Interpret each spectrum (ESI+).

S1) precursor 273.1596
- 69.071 | 99 = C5H9+
- 105.070 | 36
- 130.065 | 1000 = C9H8N+
- 131.069 | 61
- 144.081 | 100 = C10H10N+
- 146.060 | 35
- 154.065 | 30
- 168.081 | 47 = C12H10N+
- 184.112 | 30
- 188.071 | 159 = C11H10NO2+
- 196.112 | 116 = C14H14N+
- 198.128 | 35
- 200.071 | 205 = C12H10NO2+
- 210.128 | 58 = C15H16N+
- 213.102 | 36
- 217.097 | 42 = C12H13N2O2+
- 226.122 | 33
- 227.120 | 33
- 231.058 | 52
- 232.001 | 38
- 255.113 | 73
- 256.133 | 674 = C16H18NO2+
- 257.136 | 91
- 273.160 | 163 = C16H21N2O2+ (precursor)
Best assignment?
Likely formula C16H20N2O2 ([M+H]+, ion C16H21N2O2+). tR 7.4 min.
Possible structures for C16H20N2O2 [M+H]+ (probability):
3-(1H-indol-3-yl)-2-(3-methylbut-2-enylamino)propanoic acid, CC(C)=CCNC(Cc1c[nH]c2ccccc12)C(=O)O, p=10%
CC(C)=CCc1cccc2[nH]cc(CC(N)C(=O)O)c12, p=3%
other, p=87%

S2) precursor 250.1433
- 69.071 | 171 = C5H9+
- 71.010 | 132
- 88.040 | 46 = C3H6NO2+
- 105.070 | 50 = C8H9+
- 118.066 | 60 = C8H8N+
- 119.050 | 96 = C8H7O+
- 120.045 | 321 = C7H6NO+
- 122.096 | 97 = C8H12N+
- 123.044 | 178 = C7H7O2+
- 130.065 | 117 = C9H8N+
- 131.050 | 30
- 132.011 | 259
- 136.076 | 406 = C8H10NO+
- 145.076 | 182
- 147.044 | 151 = C9H7O2+
- 162.037 | 141
- 164.106 | 168 = C10H14NO+
- 165.055 | 1000 = C9H9O3+
- 182.081 | 55 = C9H12NO3+
- 190.133 | 271
- 191.118 | 37
- 203.063 | 34
- 204.139 | 31
- 209.128 | 37
- 232.143 | 40
- 233.128 | 32
- 233.201 | 44
- 250.142 | 43 = C14H20NO3+ (precursor)
Annotation?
The ion is C14H20NO3+. Class: Carboxylic acids and derivatives. tR 7.2 min.

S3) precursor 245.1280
- 58.065 | 8
- 69.071 | 11
- 70.066 | 286 = C4H8N+
- 98.061 | 19 = C5H8NO+
- 105.070 | 47 = C8H9+
- 119.035 | 10
- 120.081 | 248 = C8H10N+
- 121.065 | 14
- 148.075 | 12
- 154.073 | 21
- 176.972 | 21
- 179.925 | 10
- 183.080 | 400 = C13H11O+
- 187.074 | 9
- 197.129 | 36
- 198.091 | 37 = C13H12NO+
- 199.087 | 40 = C12H11N2O+
- 199.123 | 247 = C13H15N2+
- 217.080 | 14
- 217.133 | 71 = C13H17N2O+
- 220.063 | 10
- 226.086 | 70
- 227.081 | 89
- 227.118 | 22 = C14H15N2O+
- 245.128 | 1000 = C14H17N2O2+ (precursor)
Identity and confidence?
The ion is C14H17N2O2+. tR 7.2 min.

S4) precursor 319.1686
- 56.050 | 247 = C3H6N+
- 78.038 | 57 = C2H8NS+
- 81.070 | 73 = C6H9+
- 98.060 | 147 = C5H8NO+
- 99.081 | 21
- 130.065 | 94 = C9H8N+
- 132.081 | 88 = C9H10N+
- 134.027 | 29
- 139.982 | 68
- 142.123 | 769 = C8H16NO+
- 144.065 | 1000 = C6H10NO3+
- 158.027 | 28
- 161.074 | 23
- 176.110 | 497 = C8H18NOS+
- 177.114 | 23
- 191.064 | 54
- 200.070 | 22
- 203.085 | 25
- 204.069 | 64 = C8H14NO3S+
- 221.095 | 172 = C8H17N2O3S+
- 230.029 | 22
- 241.133 | 66
- 273.163 | 66 = C13H25N2O2S+
- 277.157 | 127 = C12H25N2O3S+
- 289.170 | 49
- 301.159 | 95 = C14H25N2O3S+
- 302.101 | 24
- 319.168 | 391 = C14H27N2O4S+ (precursor)
Which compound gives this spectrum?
Likely formula C14H26N2O4S ([M+H]+, ion C14H27N2O4S+). Class: Carboxylic acids and derivatives. tR 7.4 min.
Possible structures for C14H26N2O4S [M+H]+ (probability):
CC(=O)NC(CCSCCNC(=O)CCC(C)C)C(=O)O (in silico), p=16%
other, p=84%

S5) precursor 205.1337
- 105.070 | 827 = C8H9+
- 106.073 | 32
- 122.096 | 1000 = C8H12N+
- 123.100 | 37
- 164.107 | 958 = C10H14NO+
- 165.110 | 47
Identity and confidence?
The ion is C12H17N2O+. tR 7.1 min.

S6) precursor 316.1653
- 69.071 | 31
- 84.081 | 77 = C5H10N+
- 86.097 | 137 = C5H12N+
- 101.035 | 29
- 130.065 | 239 = C9H8N+
- 134.060 | 86 = C8H8NO+
- 146.060 | 83 = C9H8NO+
- 152.071 | 134
- 155.118 | 143 = C8H15N2O+
- 157.075 | 176 = C10H9N2+
- 158.060 | 91 = C10H8NO+
- 171.113 | 318 = C8H15N2O2+
- 173.072 | 35
- 175.087 | 293 = C10H11N2O+
- 183.113 | 88 = C9H15N2O2+
- 185.071 | 32 = C11H9N2O+
- 195.113 | 22 = C10H15N2O2+
- 200.108 | 27
- 232.005 | 26
- 243.149 | 141 = C15H19N2O+
- 270.130 | 23
- 270.160 | 190 = C16H20N3O+
- 275.995 | 75
- 288.170 | 77 = C16H22N3O2+
- 298.155 | 1000 = C17H20N3O2+
- 298.210 | 32
- 299.158 | 79
- 316.166 | 641 = C17H22N3O3+ (precursor)
Identity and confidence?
Level 2: C17H21N3O3 | [M+H]+ | CC(C)CC1NC(=O)C2CC3(O)c4ccccc4NC3N2C1=O Regioisomers cannot be ruled out by MS2. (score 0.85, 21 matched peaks). tR 7.4 min.

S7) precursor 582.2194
- 62.008 | 21
- 68.092 | 21
- 70.029 | 151 = C3H4NO+
- 70.066 | 206 = C4H8N+
- 86.097 | 39
- 88.040 | 38
- 120.081 | 809 = C8H10N+
- 127.050 | 44 = C5H7N2O2+
- 130.065 | 25
- 166.086 | 418 = C9H12NO2+
- 173.055 | 43 = C6H9N2O4+
- 175.088 | 46
- 203.081 | 215 = C11H11N2O2+
- 235.107 | 404 = C12H15N2O3+
- 236.111 | 29
- 245.092 | 1000 = C13H13N2O3+
- 246.094 | 34
- 274.119 | 32
- 281.113 | 581 = C13H17N2O5+
- 302.113 | 307 = C15H16N3O4+
- 338.134 | 98 = C15H20N3O6+
- 371.134 | 47
- 417.141 | 214 = C19H21N4O7+
- 487.712 | 23
- 536.218 | 40
- 564.206 | 38
What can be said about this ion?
Likely formula C28H31N5O9 ([M+H]+, ion C28H32N5O9+). tR 7.3 min.

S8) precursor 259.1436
- 69.071 | 29
- 70.066 | 31
- 97.062 | 33
- 130.087 | 26
- 146.060 | 30
- 157.088 | 26
- 160.076 | 33
- 170.096 | 24
- 172.112 | 72 = C12H14N+
- 184.112 | 36
- 188.107 | 364 = C12H14NO+
- 200.107 | 225 = C13H14NO+
- 213.101 | 247 = C13H13N2O+
- 214.122 | 22
- 216.102 | 83 = C13H14NO2+
- 217.956 | 21
- 218.117 | 1000 = C13H16NO2+
- 218.138 | 34
- 219.121 | 37
- 238.121 | 33
- 241.098 | 79
- 242.117 | 35
- 254.128 | 21
- 259.145 | 106 = C15H19N2O2+ (precursor)
Which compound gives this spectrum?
Best ion formula, uncertain: C15H19N2O2+. tR 7.3 min.

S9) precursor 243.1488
- 69.071 | 40
- 146.060 | 24
- 158.060 | 32
- 162.128 | 57
- 172.112 | 83 = C12H14N+
- 175.086 | 25
- 198.128 | 104 = C14H16N+
- 200.107 | 1000 = C13H14NO+
- 201.110 | 87
- 225.138 | 43
- 226.122 | 92 = C15H16NO+
- 243.149 | 393 = C15H19N2O+ (precursor)
What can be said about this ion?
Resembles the [M+H]+ spectrum of Pirlindole (Cc1ccc2c(c1)c1c3n2CCNC3CCC1, m/z 227.1543); the precursor differs by +O. Formula C15H18N2O, [M+H]+. Reads as an extra oxygen (hydroxylated or oxidized form). The formula is firmer than the structure. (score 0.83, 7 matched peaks). tR 7.3 min.

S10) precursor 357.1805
- 69.071 | 11 = C5H9+
- 130.065 | 11 = C9H8N+
- 208.006 | 7
- 212.130 | 18
- 216.138 | 11 = C14H18NO+
- 230.997 | 7
- 231.022 | 7
- 238.158 | 16 = C17H20N+
- 240.162 | 32 = C16H20N2+•
- 244.133 | 12 = C15H18NO2+
- 251.166 | 8
- 253.169 | 101 = C17H21N2+
- 254.173 | 7
- 268.169 | 206 = C18H22NO+
- 269.173 | 15
- 285.095 | 7
- 296.164 | 198 = C19H22NO2+
- 297.169 | 25
- 298.155 | 8
- 311.175 | 14 = C19H23N2O2+
- 312.182 | 8
- 313.191 | 221 = C19H25N2O2+
- 314.194 | 20
- 316.165 | 9
- 357.181 | 1000 = C20H25N2O4+ (precursor)
Identity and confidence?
The ion is C20H25N2O4+. tR 7.4 min.

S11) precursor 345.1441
- 69.071 | 37
- 70.066 | 136 = C4H8N+
- 105.070 | 81 = C8H9+
- 116.071 | 20
- 127.087 | 82 = C6H11N2O+
- 128.090 | 42
- 155.081 | 41 = C7H11N2O2+
- 156.084 | 26
- 183.080 | 895 = C13H11O+
- 185.072 | 40 = C11H9N2O+
- 198.127 | 29
- 200.108 | 63 = C13H14NO+
- 214.122 | 765 = C14H16NO+
- 220.065 | 31
- 226.122 | 81 = C15H16NO+
- 236.037 | 23
- 242.118 | 37
- 253.133 | 511 = C16H17N2O+
- 255.149 | 123 = C16H19N2O+
- 264.031 | 28
- 270.159 | 28
- 298.154 | 34
- 299.139 | 1000 = C17H19N2O3+
- 300.142 | 100
- 310.107 | 159 = C18H16NO4+
- 328.114 | 122
- 345.145 | 490 = C18H21N2O5+ (precursor)
Best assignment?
Likely formula C18H20N2O5 ([M+H]+, ion C18H21N2O5+). tR 7.1 min.

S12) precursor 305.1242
- 130.066 | 27
- 144.065 | 56 = C6H10NO3+
- 178.061 | 75 = C8H8N3O2+
- 206.055 | 149 = C9H8N3O3+
- 214.122 | 852 = C12H14N4+•
- 215.126 | 78
- 223.097 | 33
- 226.216 | 179
- 227.219 | 45
- 236.037 | 20
- 241.108 | 158 = C13H13N4O+
- 242.115 | 22
- 244.227 | 98
- 245.230 | 21
- 259.119 | 1000 = C13H15N4O2+
- 260.122 | 101
- 264.044 | 23
- 282.055 | 35
- 286.237 | 57
- 287.060 | 22
- 305.123 | 273 = C14H17N4O4+ (precursor)
Annotation?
The ion is best explained as C14H17N4O4+. tR 7.3 min.

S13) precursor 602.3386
- 53.922 | 49
- 54.052 | 52
- 68.050 | 62 = C4H6N+
- 70.066 | 458 = C4H8N+
- 72.081 | 59 = C4H10N+
- 84.045 | 60 = C4H6NO+
- 86.097 | 1000 = C5H12N+
- 89.060 | 64 = C4H9O2+
- 116.070 | 74 = C5H10NO2+
- 120.081 | 59 = C8H10N+
- 132.102 | 58 = C6H14NO2+
- 171.076 | 71 = C7H11N2O3+
- 197.129 | 81 = C10H17N2O2+
- 201.123 | 111 = C9H17N2O3+
- 215.138 | 655 = C10H19N2O3+
- 225.124 | 108 = C11H17N2O3+
- 229.118 | 408 = C10H17N2O4+
- 243.134 | 392 = C11H19N2O4+
- 247.131 | 77
- 356.219 | 127
- 360.214 | 87
Which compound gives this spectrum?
Likely formula C27H47N5O10 ([M+H]+, ion C27H48N5O10+). tR 7.2 min.

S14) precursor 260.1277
- 55.055 | 40 = C4H7+
- 70.066 | 65 = C4H8N+
- 86.081 | 46
- 105.070 | 192 = C8H9+
- 120.081 | 104 = C8H10N+
- 130.065 | 61 = C9H8N+
- 170.097 | 206 = C12H12N+
- 184.112 | 598 = C13H14N+
- 188.107 | 240 = C12H14NO+
- 196.112 | 50 = C14H14N+
- 200.108 | 64 = C13H14NO+
- 213.102 | 95
- 214.123 | 422 = C14H16NO+
- 216.102 | 300 = C13H14NO2+
- 218.117 | 487 = C13H16NO2+
- 219.121 | 68
- 241.168 | 66
- 242.116 | 381
- 260.128 | 1000 = C15H18NO3+ (precursor)
Which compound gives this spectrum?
Likely formula C15H17NO3 ([M+H]+, ion C15H18NO3+). tR 7.2 min.

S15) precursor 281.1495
- 69.071 | 23
- 70.066 | 47 = C4H8N+
- 84.081 | 22
- 134.096 | 1000 = C9H12N+
- 135.100 | 56
- 139.086 | 52 = C7H11N2O+
- 148.112 | 361 = C10H14N+
- 149.071 | 27
- 163.050 | 117 = C8H7N2O2+
- 175.123 | 101 = C11H15N2+
- 176.107 | 449 = C11H14NO+
- 179.117 | 23
- 193.080 | 24
- 193.133 | 72 = C11H17N2O+
- 197.128 | 222 = C10H17N2O2+
- 211.144 | 137 = C11H19N2O2+
- 219.112 | 310 = C12H15N2O2+
- 221.128 | 133 = C12H17N2O2+
- 234.161 | 20
- 235.088 | 76
- 239.139 | 560 = C12H19N2O3+
- 240.142 | 54
- 253.098 | 92
- 253.154 | 495 = C13H21N2O3+
- 263.138 | 70 = C14H19N2O3+
- 265.118 | 51 = C13H17N2O4+
- 281.149 | 268 = C14H21N2O4+ (precursor)
What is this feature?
The ion is C14H21N2O4+. Class: Carboxylic acids and derivatives. tR 7.3 min.
Possible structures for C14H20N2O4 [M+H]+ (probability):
CC(=O)NC(CCCCn1c(C)ccc1C=O)C(=O)O (in silico), p=14%
CC(=O)NC1C=CC(CCC(NC(C)=O)C(=O)O)C=C1, p=9%
CC(=O)NC(CCCCn1cccc1C(C)=O)C(=O)O (in silico), p=4%
other, p=73%

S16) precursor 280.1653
- 69.070 | 18
- 70.066 | 24
- 84.056 | 25
- 84.081 | 24
- 86.097 | 257 = C5H12N+
- 105.070 | 22
- 120.081 | 112 = C8H10N+
- 121.076 | 29
- 123.080 | 22
- 132.102 | 62 = C6H14NO2+
- 137.107 | 32 = C8H13N2+
- 139.086 | 808 = C7H11N2O+
- 140.090 | 36
- 144.081 | 178 = C10H10N+
- 145.084 | 21
- 149.023 | 33 = C8H5O3+
- 149.071 | 596 = C8H9N2O+
- 167.081 | 136 = C8H11N2O2+
- 171.969 | 21
- 234.160 | 463 = C13H20N3O+
- 235.164 | 62
- 239.042 | 66
- 239.081 | 19
- 255.793 | 20
- 262.193 | 20
- 270.091 | 20
- 280.165 | 1000 = C14H22N3O3+ (precursor)
Identity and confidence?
Likely formula C14H21N3O3 ([M+H]+, ion C14H22N3O3+). Class: Carboxylic acids and derivatives. tR 7.3 min.

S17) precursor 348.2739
- 62.061 | 34 = C2H8NO+
- 95.086 | 14
- 98.097 | 15
- 120.081 | 32 = C8H10N+
- 132.081 | 28 = C9H10N+
- 170.153 | 14
- 186.089 | 35
- 186.149 | 13
- 207.114 | 15
- 228.101 | 34
- 242.081 | 28
- 243.084 | 59
- 245.165 | 32
- 252.231 | 96 = C16H30NO+
- 270.242 | 498 = C16H32NO2+
- 271.246 | 40
- 273.159 | 14
- 286.164 | 14
- 288.253 | 593 = C16H34NO3+
- 289.256 | 36
- 312.253 | 32 = C18H34NO3+
- 330.263 | 71 = C18H36NO4+
- 348.274 | 1000 = C18H38NO5+ (precursor)
What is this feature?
The ion is C18H38NO5+. tR 7.2 min.

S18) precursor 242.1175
- 69.071 | 80 = C5H9+
- 145.100 | 6
- 146.060 | 60 = C9H8NO+
- 157.089 | 7
- 158.060 | 68 = C10H8NO+
- 159.064 | 7
- 172.075 | 10
- 172.112 | 57 = C12H14N+
- 183.080 | 8
- 185.083 | 14
- 200.107 | 261 = C13H14NO+
- 201.111 | 16
- 214.122 | 135 = C14H16NO+
- 215.126 | 10
- 242.117 | 1000 = C15H16NO2+ (precursor)
What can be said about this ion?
The ion is C15H16NO2+. tR 7.4 min.

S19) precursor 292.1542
- 86.097 | 207 = C5H12N+
- 100.076 | 51 = C5H10NO+
- 121.065 | 34
- 130.065 | 253 = C9H8N+
- 132.081 | 35
- 138.091 | 28
- 146.060 | 34
- 170.060 | 46
- 178.086 | 423 = C10H12NO2+
- 179.089 | 47
- 184.112 | 51 = C13H14N+
- 188.070 | 1000 = C11H10NO2+
- 189.074 | 69
- 200.107 | 27
- 201.110 | 32
- 202.113 | 37
- 202.124 | 28
- 214.123 | 76 = C14H16NO+
- 242.117 | 87 = C15H16NO2+
- 245.156 | 55
- 246.148 | 86 = C15H20NO2+
- 250.144 | 34
- 252.103 | 47
- 260.128 | 146 = C15H18NO3+
- 273.191 | 30
- 274.144 | 78 = C16H20NO3+
- 292.154 | 685 = C16H22NO4+ (precursor)
Which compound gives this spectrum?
Likely formula C16H21NO4 ([M+H]+, ion C16H22NO4+). tR 7.4 min.

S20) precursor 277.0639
- 86.006 | 55 = C3H4NS+
- 88.040 | 25
- 104.017 | 48 = C3H6NOS+
- 105.070 | 65 = C8H9+
- 114.001 | 77 = C4H4NOS+
- 117.057 | 36
- 118.065 | 114 = C8H8N+
- 130.065 | 73 = C9H8N+
- 132.011 | 1000 = C4H6NO2S+
- 133.016 | 24
- 145.076 | 39
- 160.006 | 92 = C5H6NO3S+
- 160.021 | 34
- 162.037 | 85 = C9H8NS+
- 175.091 | 66
- 178.017 | 40
- 184.097 | 60
- 193.103 | 24
- 203.064 | 27
- 211.976 | 38
- 229.987 | 31
- 234.993 | 38
- 235.180 | 39
- 249.069 | 727 = C12H13N2O2S+
- 250.072 | 60
- 259.053 | 32
- 277.064 | 562 = C13H13N2O3S+ (precursor)
Best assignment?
Likely formula C13H12N2O3S ([M+H]+, ion C13H13N2O3S+). tR 7.1 min.
Possible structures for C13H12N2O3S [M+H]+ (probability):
O=C(O)C1CSC(c2c[nH]c3ccccc23)C(=O)N1 (in silico), p=9%
O=C(O)C1CSC(=O)C(c2c[nH]c3ccccc23)N1 (in silico), p=4%
other, p=87%

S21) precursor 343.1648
- 70.066 | 113 = C4H8N+
- 86.060 | 13 = C4H8NO+
- 127.087 | 248 = C6H11N2O+
- 155.081 | 180 = C7H11N2O2+
- 156.084 | 5
- 189.087 | 47 = C7H13N2O4+
- 199.090 | 13
- 224.143 | 42 = C16H18N+
- 226.123 | 15 = C15H16NO+
- 236.144 | 28 = C17H18N+
- 245.095 | 15 = C18H13O+
- 252.138 | 42 = C17H18NO+
- 253.134 | 16 = C16H17N2O+
- 264.139 | 15 = C18H18NO+
- 268.129 | 10
- 269.140 | 9
- 270.148 | 49 = C17H20NO2+
- 279.150 | 9
- 280.131 | 22
- 283.108 | 15 = C16H15N2O3+
- 286.140 | 5
- 297.158 | 5
- 298.143 | 159 = C18H20NO3+
- 299.145 | 23
- 308.127 | 22 = C19H18NO3+
- 325.154 | 220 = C19H21N2O3+
- 326.161 | 24
- 343.165 | 1000 = C19H23N2O4+ (precursor)
Annotation?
Best ion formula, uncertain: C19H23N2O4+. tR 7.2 min.

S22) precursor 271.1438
- 69.071 | 103 = C5H9+
- 112.076 | 14 = C6H10NO+
- 140.070 | 8
- 156.068 | 16
- 157.076 | 118 = C10H9N2+
- 185.070 | 17 = C11H9N2O+
- 198.128 | 50 = C14H16N+
- 200.107 | 10 = C13H14NO+
- 202.073 | 128 = C11H10N2O2+•
- 203.080 | 22
- 225.138 | 238 = C15H17N2+
- 226.123 | 23 = C15H16NO+
- 226.139 | 20
- 227.154 | 7
- 242.117 | 9
- 271.144 | 1000 = C16H19N2O2+ (precursor)
What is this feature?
Likely formula C16H18N2O2 ([M+H]+, ion C16H19N2O2+). tR 7.2 min.
Possible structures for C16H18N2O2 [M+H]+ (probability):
clavicipitic acid, CC(C)=CC1NC(C(=O)O)Cc2c[nH]c3cccc1c23, p=10%
other, p=90%

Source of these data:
The study covers: Maribacter ulvicola strain DSM 15366, Algoriphagus sp. PR1, Zobellia uliginosa, Labrenzia sp. 011
Extract: SPE with methanol steps (20, 50, 100%)
Medium: marine broth
Project: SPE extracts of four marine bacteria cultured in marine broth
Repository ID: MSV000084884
